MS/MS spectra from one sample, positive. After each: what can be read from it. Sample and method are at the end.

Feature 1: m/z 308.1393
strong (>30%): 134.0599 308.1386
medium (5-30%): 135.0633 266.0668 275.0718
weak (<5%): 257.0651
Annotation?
Ion C18H18N3O2+, likely [M+H]+ of C18H17N3O2; structure open. Confidence 0.96. It comes off at 4.7 min.
Peak formulas, by exact mass: 308.1386: C18H18N3O2+ precursor; 134.0599: C8H8NO+
Chance of each structure for C18H17N3O2 [M+H]+: Anitrazafen, COc1ccc(-c2nnc(C)nc2-c2ccc(OC)cc2)cc1: 37%; CNc1ccccc1C(=O)NCC(=O)c1c[nH]c2ccccc12 (in silico): 7%; not listed: 56%

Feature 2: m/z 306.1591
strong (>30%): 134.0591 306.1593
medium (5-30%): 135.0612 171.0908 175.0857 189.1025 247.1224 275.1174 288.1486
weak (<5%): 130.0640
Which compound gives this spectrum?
Ion C19H20N3O+, likely [M+H]+ of C19H19N3O; structure open. Confidence 1.00. It comes off at 4.8 min.
Peak formulas, by exact mass: 306.1593: C19H20N3O+ precursor; 288.1486: C19H18N3+ (H2O lost); 275.1174: C18H15N2O+ (CH5N lost); 247.1224: C17H15N2+ (C2H5NO lost); 189.1025: C11H13N2O+; 175.0857: C10H11N2O+; 171.0908: C11H11N2+; 134.0591: C8H8NO+; 130.0640: C9H8N+

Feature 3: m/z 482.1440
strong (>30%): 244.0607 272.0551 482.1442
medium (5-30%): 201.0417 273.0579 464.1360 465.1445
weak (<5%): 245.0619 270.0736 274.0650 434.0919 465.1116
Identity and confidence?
Ion C25H24NO9+, likely [M+H]+ of C25H23NO9; structure open. Confidence 0.93. It comes off at 5.1 min.
Peak formulas, by exact mass: 482.1442: C25H24NO9+ precursor; 465.1116: C25H21O9+ (NH3 lost); 272.0551: C14H10NO5+; 270.0736: C15H12NO4+; 244.0607: C13H10NO4+

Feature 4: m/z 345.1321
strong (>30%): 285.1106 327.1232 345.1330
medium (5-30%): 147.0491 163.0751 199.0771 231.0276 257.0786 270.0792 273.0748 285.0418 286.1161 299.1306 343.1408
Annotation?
The ion is C19H21O6+. Confidence 0.92. It comes off at 5.1 min.
Peak formulas, by exact mass: 345.1330: C19H21O6+ precursor; 327.1232: C19H19O5+ (H2O lost); 285.1106: C17H17O4+ (C2H4O2 lost); 273.0748: C15H13O5+ (C4H8O lost); 257.0786: C15H13O4+ (C4H8O2 lost); 231.0276: C12H7O5+; 163.0751: C10H11O2+

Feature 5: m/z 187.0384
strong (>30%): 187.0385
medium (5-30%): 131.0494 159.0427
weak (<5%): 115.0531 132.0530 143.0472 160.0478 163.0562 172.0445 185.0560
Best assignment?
Ion C11H7O3+, likely [M+H]+ of C11H6O3; structure open. Confidence 0.95. It comes off at 5.5 min.
Peak formulas, by exact mass: 187.0385: C11H7O3+ precursor; 159.0427: C10H7O2+ (CO lost); 143.0472: C10H7O+ (CO2 lost); 131.0494: C9H7O+ (C2O2 lost); 115.0531: C9H7+ (C2O3 lost)

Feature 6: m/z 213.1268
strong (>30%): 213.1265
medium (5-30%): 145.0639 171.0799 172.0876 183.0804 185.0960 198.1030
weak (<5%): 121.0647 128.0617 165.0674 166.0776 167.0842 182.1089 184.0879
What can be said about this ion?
The ion is C15H17O+. Confidence 1.00. It comes off at 6.0 min.
Peak formulas, by exact mass: 213.1265: C15H17O+ precursor; 185.0960: C13H13O+ (C2H4 lost); 183.0804: C13H11O+ (C2H6 lost); 171.0799: C12H11O+ (C3H6 lost); 167.0842: C13H11+ (C2H6O lost); 145.0639: C10H9O+ (C5H8 lost); 121.0647: C8H9O+ (C7H8 lost)

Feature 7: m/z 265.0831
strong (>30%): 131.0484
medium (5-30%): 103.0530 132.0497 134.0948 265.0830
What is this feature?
The ion is C15H14NaO3+. This ion alone may not settle the call. Confidence 0.97. It comes off at 6.2 min.
Peak formulas, by exact mass: 265.0830: C15H14NaO3+ precursor; 131.0484: C9H7O+; 103.0530: C8H7+

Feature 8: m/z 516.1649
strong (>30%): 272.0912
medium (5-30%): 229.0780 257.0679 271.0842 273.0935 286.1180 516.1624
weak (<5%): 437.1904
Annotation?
Ion C29H26NO8+, likely [M+H]+ of C29H25NO8; structure open. Confidence 0.94. It comes off at 6.3 min.
Peak formulas, by exact mass: 516.1624: C29H26NO8+ precursor; 272.0912: C15H14NO4+
Chance of each structure for C29H25NO8 [M+H]+: Neoacrimarine G, COc1cc(O)c2c(=O)c3cccc(OC4c5c(ccc6ccc(=O)oc56)OC(C)(C)C4O)c3n(C)c2c1: 46%; COc1ccc2c(=O)c3ccc(O)c(OC4c5c(ccc6ccc(=O)oc56)OC(C)(C)C4O)c3n(C)c2c1 (in silico): 3%; not listed: 51%

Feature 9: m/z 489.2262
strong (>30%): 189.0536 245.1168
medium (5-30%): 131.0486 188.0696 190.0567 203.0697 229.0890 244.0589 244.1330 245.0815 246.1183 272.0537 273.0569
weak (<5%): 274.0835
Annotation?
The ion is C30H33O6+. Confidence 0.96. It comes off at 6.3 min.
Peak formulas, by exact mass: 245.1168: C15H17O3+; 245.0815: C14H13O4+; 203.0697: C12H11O3+; 189.0536: C11H9O3+; 131.0486: C9H7O+

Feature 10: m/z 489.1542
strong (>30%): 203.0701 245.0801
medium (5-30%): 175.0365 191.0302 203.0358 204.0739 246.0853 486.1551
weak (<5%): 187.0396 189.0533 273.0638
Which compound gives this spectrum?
The ion is C28H25O8+. Confidence 0.97. It comes off at 6.4 min.
Peak formulas, by exact mass: 245.0801: C14H13O4+; 203.0701: C12H11O3+; 189.0533: C11H9O3+; 187.0396: C11H7O3+; 175.0365: C10H7O3+

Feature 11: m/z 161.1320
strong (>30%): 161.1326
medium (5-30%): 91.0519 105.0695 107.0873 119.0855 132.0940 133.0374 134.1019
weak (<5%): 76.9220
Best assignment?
The ion is C12H17+. Confidence 0.93. It comes off at 6.5 min.
Peak formulas, by exact mass: 161.1326: C12H17+ precursor; 119.0855: C9H11+ (C3H6 lost); 105.0695: C8H9+ (C4H8 lost)

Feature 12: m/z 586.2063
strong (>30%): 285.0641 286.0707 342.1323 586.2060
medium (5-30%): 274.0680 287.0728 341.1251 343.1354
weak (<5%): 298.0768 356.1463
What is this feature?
Ion C33H32NO9+, likely [M+H]+ of C33H31NO9; structure open. Confidence 0.94. It comes off at 6.8 min.
Peak formulas, by exact mass: 586.2060: C33H32NO9+ precursor; 356.1463: C20H22NO5+; 342.1323: C19H20NO5+; 286.0707: C15H12NO5+; 274.0680: C14H12NO5+

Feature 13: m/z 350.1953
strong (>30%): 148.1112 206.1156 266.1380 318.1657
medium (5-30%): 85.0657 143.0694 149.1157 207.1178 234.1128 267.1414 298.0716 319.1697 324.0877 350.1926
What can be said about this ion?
Ion C19H28NO5+, likely [M+H]+ of C19H27NO5; structure open. Confidence 0.94. It comes off at 6.8 min.
Peak formulas, by exact mass: 350.1926: C19H28NO5+ precursor; 318.1657: C18H24NO4+ (CH4O lost); 266.1380: C14H20NO4+ (C5H8O lost); 234.1128: C13H16NO3+; 206.1156: C12H16NO2+; 148.1112: C10H14N+; 143.0694: C7H11O3+; 85.0657: C5H9O+

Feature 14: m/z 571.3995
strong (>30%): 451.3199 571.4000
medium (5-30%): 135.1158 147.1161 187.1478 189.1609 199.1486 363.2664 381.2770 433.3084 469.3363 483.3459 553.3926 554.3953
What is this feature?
The ion is C35H55O6+. Confidence 0.99. It comes off at 7.3 min.
Peak formulas, by exact mass: 571.4000: C35H55O6+ precursor; 483.3459: C31H47O4+ (C4H8O2 lost); 451.3199: C30H43O3+; 381.2770: C26H37O2+; 363.2664: C26H35O+; 199.1486: C15H19+; 187.1478: C14H19+; 147.1161: C11H15+; 135.1158: C10H15+

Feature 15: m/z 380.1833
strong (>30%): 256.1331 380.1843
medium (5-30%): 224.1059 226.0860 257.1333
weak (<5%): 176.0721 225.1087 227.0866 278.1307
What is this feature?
Ion C21H27NNaO4+, likely [M+Na]+ of C21H27NO4; structure open. Confidence 0.92. It comes off at 7.5 min.
Peak formulas, by exact mass: 380.1843: C21H27NNaO4+ precursor; 257.1333: C20H17+; 256.1331: C16H18NO2+; 226.0860: C14H12NO2+; 224.1059: C15H14NO+

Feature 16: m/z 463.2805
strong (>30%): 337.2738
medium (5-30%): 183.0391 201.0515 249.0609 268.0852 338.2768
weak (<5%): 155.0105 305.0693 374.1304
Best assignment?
Ion C23H44O7P+, likely [M+H]+ of C23H43O7P; structure open. Confidence 0.92. It comes off at 8.1 min.
Peak formulas, by exact mass: 337.2738: C21H37O3+; 201.0515: C5H14O6P+; 183.0391: C5H12O5P+; 155.0105: C3H8O5P+
Chance of each structure for C23H43O7P [M+H]+: CCCCCC=CCC=CCCCCCCCC(=O)OCC(O)COP(=O)(O)OCC: 50%; CCCCCC=CCC=CCCCCCCCC(=O)OCC(O)COP(=O)(OC)OC (in silico): 4%; CCCCCC=CCC=CCCCCCCCC(=O)OC(CO)COP(=O)(O)OCC (in silico): 3%; not listed: 43%

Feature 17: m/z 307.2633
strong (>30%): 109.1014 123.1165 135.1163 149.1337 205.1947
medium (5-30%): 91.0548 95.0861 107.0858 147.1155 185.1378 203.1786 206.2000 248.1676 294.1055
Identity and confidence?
The ion is C20H35O2+. Confidence 1.00. It comes off at 8.5 min.
Peak formulas, by exact mass: 205.1947: C15H25+; 203.1786: C15H23+; 147.1155: C11H15+; 135.1163: C10H15+; 123.1165: C9H15+; 109.1014: C8H13+; 107.0858: C8H11+; 95.0861: C7H11+; 91.0548: C7H7+

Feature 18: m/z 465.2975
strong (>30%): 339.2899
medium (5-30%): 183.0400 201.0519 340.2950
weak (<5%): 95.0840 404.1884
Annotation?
Ion C23H46O7P+, likely [M+H]+ of C23H45O7P; structure open. Confidence 0.95. It comes off at 8.9 min.
Peak formulas, by exact mass: 339.2899: C21H39O3+; 183.0400: C5H12O5P+; 95.0840: C7H11+
Chance of each structure for C23H45O7P [M+H]+: CCCCCCCCC=CCCCCCCCC(=O)OCC(O)COP(=O)(O)OCC: 48%; CCCCCCCCC=CCCCCCCCC(=O)OCC(O)COP(=O)(OC)OC: 19%; not listed: 33%

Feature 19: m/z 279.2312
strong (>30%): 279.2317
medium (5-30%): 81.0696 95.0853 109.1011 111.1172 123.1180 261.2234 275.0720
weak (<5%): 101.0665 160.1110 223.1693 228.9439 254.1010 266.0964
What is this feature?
The ion is C18H31O2+. Confidence 0.99. It comes off at 9.0 min.
Peak formulas, by exact mass: 279.2317: C18H31O2+ precursor; 223.1693: C14H23O2+ (C4H8 lost); 111.1172: C8H15+; 109.1011: C8H13+; 95.0853: C7H11+; 81.0696: C6H9+

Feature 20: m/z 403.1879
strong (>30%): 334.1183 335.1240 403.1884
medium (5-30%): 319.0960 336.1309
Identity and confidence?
Ion C24H28NaO4+, likely [M+Na]+ of C24H28O4; structure open. Confidence 0.98. It comes off at 9.3 min.
Peak formulas, by exact mass: 403.1884: C24H28NaO4+ precursor; 335.1240: C19H20NaO4+ (C5H8 lost)
Chance of each structure for C24H28O4 [M+Na]+: Ponfolin, C=CC(C)(C)Oc1c2c(c(C(C)(C)C=C)c3oc(=O)ccc13)OC(C)(C)C=C2: 26%; Clausarin, C=CC(C)(C)c1cc2c(O)c3c(c(C(C)(C)C=C)c2oc1=O)OC(C)(C)C=C3: 4%; not listed: 70%

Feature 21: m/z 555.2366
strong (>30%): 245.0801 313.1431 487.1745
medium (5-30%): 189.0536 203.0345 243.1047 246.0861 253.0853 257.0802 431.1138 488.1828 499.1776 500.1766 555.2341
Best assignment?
Ion C34H35O7+, likely [M+H]+ of C34H34O7; structure open. Confidence 0.91. It comes off at 9.6 min.
Peak formulas, by exact mass: 555.2341: C34H35O7+ precursor; 487.1745: C29H27O7+ (C5H8 lost); 431.1138: C25H19O7+; 313.1431: C19H21O4+; 257.0802: C15H13O4+; 253.0853: C16H13O3+; 245.0801: C14H13O4+; 203.0345: C11H7O4+; 189.0536: C11H9O3+

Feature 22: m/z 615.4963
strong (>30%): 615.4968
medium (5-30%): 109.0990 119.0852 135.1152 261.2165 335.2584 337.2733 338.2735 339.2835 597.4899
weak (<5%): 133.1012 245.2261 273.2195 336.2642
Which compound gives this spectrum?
Best ion formula, uncertain: C39H67O5+. It comes off at 12.5 min.
Peak formulas, by exact mass: 615.4968: C39H67O5+ precursor; 597.4899: C39H65O4+ (H2O lost); 337.2733: C21H37O3+; 335.2584: C21H35O3+; 273.2195: C19H29O+; 245.2261: C18H29+; 135.1152: C10H15+; 133.1012: C10H13+; 119.0852: C9H11+

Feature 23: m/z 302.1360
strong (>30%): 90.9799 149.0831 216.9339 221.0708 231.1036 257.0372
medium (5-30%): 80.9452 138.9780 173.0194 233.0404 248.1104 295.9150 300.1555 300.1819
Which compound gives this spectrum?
Unknown. It comes off at 14.4 min.

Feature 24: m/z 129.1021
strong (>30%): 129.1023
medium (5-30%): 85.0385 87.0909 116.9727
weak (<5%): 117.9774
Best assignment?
Ion C6H13N2O+, likely [M+H]+ of C6H12N2O; structure open. Confidence 0.94. It comes off at 14.6 min.
Peak formulas, by exact mass: 129.1023: C6H13N2O+ precursor; 87.0909: C4H11N2+ (C2H2O lost); 85.0385: C3H5N2O+ (C3H8 lost)
Chance of each structure for C6H12N2O [M+H]+: 1-Acetylpiperazine, CC(=O)N1CCNCC1: 13%; not listed: 87%

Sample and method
Organism: Citrus sinensis
Instrument: maXis 4G
Study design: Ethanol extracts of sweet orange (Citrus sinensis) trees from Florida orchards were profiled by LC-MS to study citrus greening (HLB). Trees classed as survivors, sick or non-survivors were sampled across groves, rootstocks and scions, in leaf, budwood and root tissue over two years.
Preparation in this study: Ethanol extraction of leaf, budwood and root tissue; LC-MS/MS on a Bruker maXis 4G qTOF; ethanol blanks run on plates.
Extract: ethanol
Genotype: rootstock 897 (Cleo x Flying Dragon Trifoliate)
Strain: Ruby Red scion
Material: Roots
Setting: orchard grove
Disease rating: 2.5
Dataset: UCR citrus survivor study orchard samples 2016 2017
